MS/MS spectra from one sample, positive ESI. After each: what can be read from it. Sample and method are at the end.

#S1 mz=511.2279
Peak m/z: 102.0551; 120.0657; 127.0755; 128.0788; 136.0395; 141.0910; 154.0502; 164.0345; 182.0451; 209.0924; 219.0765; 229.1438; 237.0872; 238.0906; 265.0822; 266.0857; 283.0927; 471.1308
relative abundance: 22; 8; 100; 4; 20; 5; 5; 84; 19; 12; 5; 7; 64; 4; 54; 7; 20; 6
ann: -; -; C7H11O2+; -; C7H6NO2+; -; C7H8NO3+; C8H6NO3+; C8H8NO4+; -; C11H11N2O3+; C12H21O4+; C11H13N2O4+; -; C12H13N2O5+; -; C12H15N2O6+; -
Interpretation: Level 3: related to the [M+H]+ ion of 2-ethyl-4-[(z)-2-[(3-formamido-2-hydroxybenzoyl)amino]but-2-enoyl]oxy-3-(2-methylbutanoyloxy)pentanoic acid, CC=C(NC(=O)c1cccc(NC=O)c1O)C(=O)OC(C)C(OC(=O)C(C)CC)C(CC)C(=O)O, with +H2O (+18.0106 Da). 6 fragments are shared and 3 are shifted. That gives C24H35N2O10+. Suggests water added: a hydrated form, or a less dehydrated ion of the same compound. The scaffold is a hypothesis. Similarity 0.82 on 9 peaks. Elutes at 349 s.

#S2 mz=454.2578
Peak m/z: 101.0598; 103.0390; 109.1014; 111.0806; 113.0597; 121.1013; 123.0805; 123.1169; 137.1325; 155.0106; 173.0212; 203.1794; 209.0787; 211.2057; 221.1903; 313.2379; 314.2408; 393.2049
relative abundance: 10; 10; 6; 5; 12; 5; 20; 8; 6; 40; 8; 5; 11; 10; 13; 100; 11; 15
ann: C5H9O2+; C4H7O3+; C8H13+; C7H11O+; C6H9O2+; C9H13+; C8H11O+; C9H15+; C10H17+; C3H8O5P+; C3H10O6P+; C15H23+; -; C14H27O+; C15H25O+; C18H33O4+; -; C18H34O7P+
Interpretation: Composition C20H41NO8P+; not identified further. Likely class: Glycerophospholipids. (p = 0.99). Elutes at 361 s.

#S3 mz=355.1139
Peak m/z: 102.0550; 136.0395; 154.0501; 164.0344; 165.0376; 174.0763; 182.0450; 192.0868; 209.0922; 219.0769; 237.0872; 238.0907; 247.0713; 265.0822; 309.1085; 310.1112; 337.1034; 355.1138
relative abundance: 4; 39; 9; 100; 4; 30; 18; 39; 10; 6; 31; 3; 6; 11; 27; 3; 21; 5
ann: -; C7H6NO2+; C7H8NO3+; C8H6NO3+; -; C7H12NO4+; C8H8NO4+; C7H14NO5+; C10H13N2O3+; C11H11N2O3+; C11H13N2O4+; -; C12H11N2O4+; C12H13N2O5+; C14H17N2O6+; -; C15H17N2O7+; C15H19N2O8+ precursor
Interpretation: C15H19N2O8+; most likely C15H18N2O8 as [M+H]+. No structure assigned. (p = 0.99). Elutes at 190 s.

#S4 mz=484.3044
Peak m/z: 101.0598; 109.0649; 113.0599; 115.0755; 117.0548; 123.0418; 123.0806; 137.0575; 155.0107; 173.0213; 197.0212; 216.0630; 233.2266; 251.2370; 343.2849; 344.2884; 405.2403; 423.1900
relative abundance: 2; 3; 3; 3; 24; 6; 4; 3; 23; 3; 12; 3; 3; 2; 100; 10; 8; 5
ann: -; -; -; -; C5H9O3+; -; C8H11O+; -; C3H8O5P+; -; C5H10O6P+; -; -; -; C20H39O4+; -; C20H38O6P+; -
Interpretation: Composition C22H47NO8P+; not identified further. Likely class: Glycerophospholipids. (p = 0.99). Elutes at 415 s.

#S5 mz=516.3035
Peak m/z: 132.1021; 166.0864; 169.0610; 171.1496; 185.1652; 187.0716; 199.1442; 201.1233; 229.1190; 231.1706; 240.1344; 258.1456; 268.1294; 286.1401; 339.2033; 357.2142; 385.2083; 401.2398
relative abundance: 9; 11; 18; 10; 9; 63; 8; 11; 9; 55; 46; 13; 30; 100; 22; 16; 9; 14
ann: C6H14NO2+; C9H12NO2+; C7H9N2O3+; C9H19N2O+; C10H21N2O+; C7H11N2O4+; C10H19N2O2+; C9H17N2O3+; C10H17N2O4+; C11H23N2O3+; C11H18N3O3+; C11H20N3O4+; C12H18N3O4+; C12H20N3O5+; C16H27N4O4+; C16H29N4O5+; C17H29N4O6+; C18H33N4O6+
Interpretation: C23H42N5O8+; most likely C23H41N5O8 as [M+H]+. No structure assigned. (p = 0.99). Elutes at 165 s.

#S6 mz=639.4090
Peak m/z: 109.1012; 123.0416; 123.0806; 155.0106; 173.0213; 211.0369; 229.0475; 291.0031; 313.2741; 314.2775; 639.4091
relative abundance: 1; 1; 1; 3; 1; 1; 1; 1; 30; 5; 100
ann: -; -; -; -; -; -; -; -; C19H37O3+; -; C33H60NaO10+ precursor
Interpretation: Nonoxynol-9, CCCCCCCCCc1ccc(OCCOCCOCCOCCOCCOCCOCCOCCOCCO)cc1 or a close isomer (C33H60O10, [M+Na]+). Likely class: Phenol ethers. Another ion of the same compound would help confirm this. (p = 0.92). Elutes at 460 s.

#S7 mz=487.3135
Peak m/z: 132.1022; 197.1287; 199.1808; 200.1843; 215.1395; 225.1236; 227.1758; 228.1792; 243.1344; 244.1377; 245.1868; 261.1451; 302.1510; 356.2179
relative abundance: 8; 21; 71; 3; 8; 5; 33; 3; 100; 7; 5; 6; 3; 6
ann: C6H14NO2+; C10H17N2O2+; C11H23N2O+; -; C10H19N2O3+; C11H17N2O3+; C12H23N2O2+; -; C11H19N2O4+; -; C12H25N2O3+; C11H21N2O5+; -; C17H30N3O5+
Interpretation: C23H43N4O7+; most likely C23H42N4O7 as [M+H]+. No structure assigned. (p = 0.95). Elutes at 199 s.

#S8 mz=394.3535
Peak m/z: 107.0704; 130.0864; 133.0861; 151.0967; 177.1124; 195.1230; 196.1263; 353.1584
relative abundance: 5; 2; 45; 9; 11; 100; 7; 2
ann: C4H11O3+; -; -; C6H15O4+; -; C8H19O5+; -; -
Interpretation: C21H48NO5+; most likely C21H44O5 as [M+NH4]+. No structure assigned. Likely class: Organooxygen compounds. (p = 0.96). Elutes at 484 s.
Ranked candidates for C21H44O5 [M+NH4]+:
  2-[2-[2-(2-tridecoxyethoxy)ethoxy]ethoxy]ethanol, CCCCCCCCCCCCCOCCOCCOCCOCCO, p=0.43
  2-[2-[2-(2-tridecan-7-yloxyethoxy)ethoxy]ethoxy]ethanol, CCCCCCC(CCCCCC)OCCOCCOCCOCCO, p=0.03
  CCCCCCCCCCCC(C)OCCOCCOCCOCCO (in silico), p=0.03
  none of these, p=0.51

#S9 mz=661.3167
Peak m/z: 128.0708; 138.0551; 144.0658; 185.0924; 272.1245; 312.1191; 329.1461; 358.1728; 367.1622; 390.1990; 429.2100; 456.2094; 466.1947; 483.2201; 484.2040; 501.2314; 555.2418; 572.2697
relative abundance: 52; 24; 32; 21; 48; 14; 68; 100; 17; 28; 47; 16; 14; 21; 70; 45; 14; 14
ann: C6H10NO2+; C7H8NO2+; C6H10NO3+; C8H13N2O3+; -; -; -; -; C16H23N4O6+; -; -; -; -; -; C20H30N5O9+; -; C23H35N6O10+; C23H38N7O10+
Interpretation: C26H45N8O12+; most likely C26H44N8O12 as [M+H]+. No structure assigned. Likely class: Carboxylic acids and derivatives. (p = 0.95). Elutes at 362 s.

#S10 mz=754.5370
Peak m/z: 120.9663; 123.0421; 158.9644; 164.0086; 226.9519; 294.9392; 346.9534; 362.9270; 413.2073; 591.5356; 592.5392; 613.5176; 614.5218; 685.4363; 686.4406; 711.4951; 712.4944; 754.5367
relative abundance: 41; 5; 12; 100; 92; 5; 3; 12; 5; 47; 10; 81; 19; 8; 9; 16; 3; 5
ann: -; C5H8NaO2+; -; C2H8NNaO4P+; -; -; -; -; -; -; -; C38H70NaO4+; -; -; -; C38H73NaO8P+; -; C40H78NNaO8P+ precursor
Interpretation: C40H78NNaO8P+; most likely C40H78NO8P as [M+Na]+. No structure assigned. Likely class: Glycerophospholipids. (p = 0.93). Elutes at 645 s.

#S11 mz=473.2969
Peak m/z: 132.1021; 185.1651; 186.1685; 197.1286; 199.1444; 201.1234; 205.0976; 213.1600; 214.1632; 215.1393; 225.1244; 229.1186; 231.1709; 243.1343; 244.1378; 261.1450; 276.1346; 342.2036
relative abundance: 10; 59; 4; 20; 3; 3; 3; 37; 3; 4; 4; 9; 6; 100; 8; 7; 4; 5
ann: C6H14NO2+; C10H21N2O+; -; C10H17N2O2+; -; -; -; C11H21N2O2+; -; -; -; C10H17N2O4+; C11H23N2O3+; C11H19N2O4+; -; C11H21N2O5+; -; -
Interpretation: C22H41N4O7+; most likely C22H40N4O7 as [M+H]+. No structure assigned. (p = 0.99). Elutes at 175 s.

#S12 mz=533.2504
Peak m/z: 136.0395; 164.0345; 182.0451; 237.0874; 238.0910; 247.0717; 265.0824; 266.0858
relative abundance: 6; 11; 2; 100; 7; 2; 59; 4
ann: C7H6NO2+; C8H6NO3+; -; C11H13N2O4+; -; -; C12H13N2O5+; -
Interpretation: Composition C27H37N2O9+; not identified further. Likely class: Benzene and substituted derivatives. (p = 0.99). Elutes at 467 s.

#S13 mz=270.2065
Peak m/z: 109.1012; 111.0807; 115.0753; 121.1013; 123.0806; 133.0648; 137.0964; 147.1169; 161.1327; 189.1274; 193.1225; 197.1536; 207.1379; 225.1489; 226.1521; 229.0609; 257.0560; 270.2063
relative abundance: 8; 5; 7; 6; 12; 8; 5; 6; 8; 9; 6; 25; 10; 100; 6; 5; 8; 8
ann: C8H13+; C7H11O+; C6H11O2+; C9H13+; C8H11O+; C9H9O+; C9H13O+; C11H15+; C12H17+; C13H17O+; C12H17O2+; C12H21O2+; C13H19O2+; C13H21O3+; -; -; -; C15H28NO3+ precursor
Interpretation: Composition C15H28NO3+; not identified further. (p = 0.97). Elutes at 289 s.

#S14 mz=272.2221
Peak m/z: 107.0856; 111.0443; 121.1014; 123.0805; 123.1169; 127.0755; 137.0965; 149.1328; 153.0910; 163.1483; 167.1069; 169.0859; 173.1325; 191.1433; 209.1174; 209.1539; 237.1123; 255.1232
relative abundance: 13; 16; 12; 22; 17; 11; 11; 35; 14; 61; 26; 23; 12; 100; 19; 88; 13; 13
ann: C8H11+; C6H7O2+; C9H13+; C8H11O+; C9H15+; C7H11O2+; C9H13O+; C11H17+; -; C12H19+; -; -; C13H17+; C13H19O+; -; C13H21O2+; -; -
Interpretation: C15H30NO3+; most likely C15H26O3 as [M+NH4]+. No structure assigned. (p = 0.98). Elutes at 281 s.

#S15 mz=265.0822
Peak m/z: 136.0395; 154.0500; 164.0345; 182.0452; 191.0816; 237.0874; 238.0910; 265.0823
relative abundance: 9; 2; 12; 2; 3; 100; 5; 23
ann: C7H6NO2+; -; C8H6NO3+; -; -; C11H13N2O4+; -; C12H13N2O5+ precursor
Interpretation: Composition C12H13N2O5+; not identified further. (p = 0.99). Elutes at 482 s.

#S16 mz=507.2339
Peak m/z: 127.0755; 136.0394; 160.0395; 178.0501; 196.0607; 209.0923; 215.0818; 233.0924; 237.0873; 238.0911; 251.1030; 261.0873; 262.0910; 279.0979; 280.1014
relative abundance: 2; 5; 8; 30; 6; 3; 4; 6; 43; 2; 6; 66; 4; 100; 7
ann: -; C7H6NO2+; C9H6NO2+; C9H8NO3+; C9H10NO4+; -; -; C12H13N2O3+; C11H13N2O4+; -; C12H15N2O4+; C13H13N2O4+; -; C13H15N2O5+; -
Interpretation: C25H35N2O9+; most likely C25H34N2O9 as [M+H]+. No structure assigned. (p = 0.97). Elutes at 443 s.

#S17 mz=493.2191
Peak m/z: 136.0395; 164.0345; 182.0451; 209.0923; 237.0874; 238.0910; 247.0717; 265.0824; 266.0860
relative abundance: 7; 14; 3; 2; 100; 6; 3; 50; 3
ann: C7H6NO2+; C8H6NO3+; -; -; C11H13N2O4+; -; -; C12H13N2O5+; -
Interpretation: Composition C24H33N2O9+; not identified further. (p = 0.99). Elutes at 441 s.

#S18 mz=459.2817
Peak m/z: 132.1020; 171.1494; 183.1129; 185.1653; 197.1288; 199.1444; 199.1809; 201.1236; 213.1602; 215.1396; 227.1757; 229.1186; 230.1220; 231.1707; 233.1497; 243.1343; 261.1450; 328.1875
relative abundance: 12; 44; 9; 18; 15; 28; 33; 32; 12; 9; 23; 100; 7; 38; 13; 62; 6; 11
ann: C6H14NO2+; C9H19N2O+; C9H15N2O2+; C10H21N2O+; C10H17N2O2+; C10H19N2O2+; C11H23N2O+; C9H17N2O3+; C11H21N2O2+; C10H19N2O3+; C12H23N2O2+; C10H17N2O4+; -; C11H23N2O3+; C10H21N2O4+; C11H19N2O4+; C11H21N2O5+; C15H26N3O5+
Interpretation: C21H39N4O7+; most likely C21H38N4O7 as [M+H]+. No structure assigned. (p = 0.97). Elutes at 155 s.

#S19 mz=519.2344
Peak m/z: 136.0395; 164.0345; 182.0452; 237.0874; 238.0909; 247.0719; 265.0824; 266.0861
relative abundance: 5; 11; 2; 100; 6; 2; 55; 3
ann: C7H6NO2+; C8H6NO3+; -; C11H13N2O4+; -; -; C12H13N2O5+; -
Interpretation: Composition C26H35N2O9+; not identified further. Likely class: Benzene and substituted derivatives. (p = 0.99). Elutes at 459 s.

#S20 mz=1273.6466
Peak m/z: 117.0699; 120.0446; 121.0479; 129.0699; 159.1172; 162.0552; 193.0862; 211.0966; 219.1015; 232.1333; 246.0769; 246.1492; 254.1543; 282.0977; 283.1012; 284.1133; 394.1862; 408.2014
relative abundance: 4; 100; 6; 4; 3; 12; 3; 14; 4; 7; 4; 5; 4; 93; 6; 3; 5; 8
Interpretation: Unassigned. Elutes at 302 s.

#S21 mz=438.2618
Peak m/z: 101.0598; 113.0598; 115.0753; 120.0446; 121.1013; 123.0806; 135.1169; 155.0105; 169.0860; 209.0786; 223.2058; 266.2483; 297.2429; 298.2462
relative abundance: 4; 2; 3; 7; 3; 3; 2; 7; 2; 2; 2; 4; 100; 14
ann: -; -; -; C7H6NO+; -; -; -; C3H8O5P+; -; -; -; C17H32NO+; C18H33O3+; -
Interpretation: [M+H]+ of LPE 15:1, C20H40NO7P (rule-based lipid annotation). Elutes at 395 s.

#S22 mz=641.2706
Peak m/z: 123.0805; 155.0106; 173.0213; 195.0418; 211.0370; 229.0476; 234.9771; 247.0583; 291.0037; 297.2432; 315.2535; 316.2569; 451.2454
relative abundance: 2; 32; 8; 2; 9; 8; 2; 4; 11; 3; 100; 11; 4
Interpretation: No confident match or formula. Elutes at 378 s.

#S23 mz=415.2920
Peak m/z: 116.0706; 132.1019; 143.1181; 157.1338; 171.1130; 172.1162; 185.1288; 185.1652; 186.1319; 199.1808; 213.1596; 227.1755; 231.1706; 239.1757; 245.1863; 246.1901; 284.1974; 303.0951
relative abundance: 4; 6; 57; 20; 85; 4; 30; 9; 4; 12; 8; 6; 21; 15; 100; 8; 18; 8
ann: -; C6H14NO2+; C7H15N2O+; C8H17N2O+; C8H15N2O2+; -; C9H17N2O2+; C10H21N2O+; -; C11H23N2O+; C11H21N2O2+; C12H23N2O2+; C11H23N2O3+; C13H23N2O2+; C12H25N2O3+; -; C14H26N3O3+; -
Interpretation: C20H39N4O5+; most likely C20H38N4O5 as [M+H]+. No structure assigned. (p = 0.99). Elutes at 179 s.

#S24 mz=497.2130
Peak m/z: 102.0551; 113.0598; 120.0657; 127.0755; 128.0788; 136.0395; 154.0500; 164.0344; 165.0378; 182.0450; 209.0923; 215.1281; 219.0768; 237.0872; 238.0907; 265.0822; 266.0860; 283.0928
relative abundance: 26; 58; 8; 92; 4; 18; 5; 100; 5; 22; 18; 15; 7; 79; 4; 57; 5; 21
ann: C4H8NO2+; C6H9O2+; C4H10NO3+; C7H11O2+; -; C7H6NO2+; C7H8NO3+; C8H6NO3+; -; C8H8NO4+; C10H13N2O3+; C11H19O4+; C11H11N2O3+; C11H13N2O4+; -; C12H13N2O5+; -; C12H15N2O6+
Interpretation: C23H33N2O10+; most likely C23H32N2O10 as [M+H]+. No structure assigned. Likely class: Benzene and substituted derivatives. (p = 0.96). Elutes at 323 s.

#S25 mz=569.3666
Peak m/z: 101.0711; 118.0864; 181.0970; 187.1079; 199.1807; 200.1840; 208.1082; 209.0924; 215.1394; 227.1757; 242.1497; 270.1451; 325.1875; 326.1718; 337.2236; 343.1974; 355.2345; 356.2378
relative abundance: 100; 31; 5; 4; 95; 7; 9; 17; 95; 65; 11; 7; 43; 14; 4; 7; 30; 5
ann: C4H9N2O+; C5H12NO2+; C9H13N2O2+; C8H15N2O3+; C11H23N2O+; -; C10H14N3O2+; C10H13N2O3+; C10H19N2O3+; C12H23N2O2+; C11H20N3O3+; C12H20N3O4+; C15H25N4O4+; C15H24N3O5+; -; C15H27N4O5+; C17H31N4O4+; -
Interpretation: C27H49N6O7+; most likely C27H48N6O7 as [M+H]+. No structure assigned. (p = 0.99). Elutes at 154 s.

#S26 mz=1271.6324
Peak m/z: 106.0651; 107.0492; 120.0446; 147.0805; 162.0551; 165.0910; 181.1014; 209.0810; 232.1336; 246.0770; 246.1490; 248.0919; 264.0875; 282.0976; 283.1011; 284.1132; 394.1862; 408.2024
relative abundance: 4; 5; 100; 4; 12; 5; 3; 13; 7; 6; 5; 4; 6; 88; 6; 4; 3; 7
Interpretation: Not annotated. Elutes at 316 s.

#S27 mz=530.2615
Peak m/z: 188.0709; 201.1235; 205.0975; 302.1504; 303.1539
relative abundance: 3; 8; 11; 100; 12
ann: -; C9H17N2O3+; C11H13N2O2+; C16H20N3O3+; -
Interpretation: C26H36N5O7+; most likely C26H35N5O7 as [M+H]+. No structure assigned. (p = 1.00). Elutes at 201 s.
Ranked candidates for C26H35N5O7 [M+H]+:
  CCC(C)C(NC(=O)C(N)CC(=O)O)C(=O)N1CCCC1C(=O)NC(Cc1c[nH]c2ccccc12)C(=O)O (in silico), p=0.06
  CC(C)CC(NC(=O)C(N)CC(=O)O)C(=O)N1CCCC1C(=O)NC(Cc1c[nH]c2ccccc12)C(=O)O (in silico), p=0.05
  none of these, p=0.89

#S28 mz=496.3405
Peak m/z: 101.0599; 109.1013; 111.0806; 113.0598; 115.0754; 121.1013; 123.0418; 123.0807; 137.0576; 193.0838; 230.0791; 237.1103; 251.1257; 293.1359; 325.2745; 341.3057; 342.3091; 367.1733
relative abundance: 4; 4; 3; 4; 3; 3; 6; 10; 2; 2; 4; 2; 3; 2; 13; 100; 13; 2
ann: -; -; -; C6H9O2+; -; -; -; C8H11O+; -; -; -; -; -; -; C20H37O3+; C21H41O3+; -; -
Interpretation: Composition C24H51NO7P+; not identified further. Likely class: Glycerophospholipids. (p = 0.97). Elutes at 459 s.

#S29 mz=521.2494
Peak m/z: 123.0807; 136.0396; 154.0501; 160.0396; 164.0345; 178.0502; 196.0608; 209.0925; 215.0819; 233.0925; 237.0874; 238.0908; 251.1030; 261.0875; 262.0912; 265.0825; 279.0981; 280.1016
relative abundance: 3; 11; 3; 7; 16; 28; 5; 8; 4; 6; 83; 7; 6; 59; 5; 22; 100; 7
ann: -; C7H6NO2+; -; -; C8H6NO3+; C9H8NO3+; -; C10H13N2O3+; -; C12H13N2O3+; C11H13N2O4+; -; C12H15N2O4+; C13H13N2O4+; -; C12H13N2O5+; C13H15N2O5+; -
Interpretation: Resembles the [M+H]+ spectrum of Antimycin A4 (CCCCC1C(=O)OC(C)C(NC(=O)c2cccc(NC=O)c2O)C(=O)OC(C)C1OC(=O)CCC, m/z 507.2337); the precursor differs by +CH2. (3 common, 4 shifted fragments) So [M+H]+ of C26H36N2O9. The scaffold is a hypothesis. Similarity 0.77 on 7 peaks. Elutes at 456 s.

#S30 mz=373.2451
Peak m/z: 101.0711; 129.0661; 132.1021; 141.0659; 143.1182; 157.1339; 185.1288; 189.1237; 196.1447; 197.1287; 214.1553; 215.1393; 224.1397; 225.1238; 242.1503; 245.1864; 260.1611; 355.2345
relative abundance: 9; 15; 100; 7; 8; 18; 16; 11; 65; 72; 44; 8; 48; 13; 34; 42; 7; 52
ann: C4H9N2O+; C5H9N2O2+; C6H14NO2+; C6H9N2O2+; C7H15N2O+; C8H17N2O+; C9H17N2O2+; C8H17N2O3+; C10H18N3O+; C10H17N2O2+; C10H20N3O2+; C10H19N2O3+; C11H18N3O2+; C11H17N2O3+; C11H20N3O3+; C12H25N2O3+; C11H22N3O4+; C17H31N4O4+
Interpretation: C17H33N4O5+; most likely C17H32N4O5 as [M+H]+. No structure assigned. (p = 1.00). Elutes at 149 s.

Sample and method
Organism or sample type: Streptomyces sp.
Mass spectrometer: Q Exactive
Extract: methanol
Time: 14 days
Medium: ISP-2 agar
Material: culture extract
Method: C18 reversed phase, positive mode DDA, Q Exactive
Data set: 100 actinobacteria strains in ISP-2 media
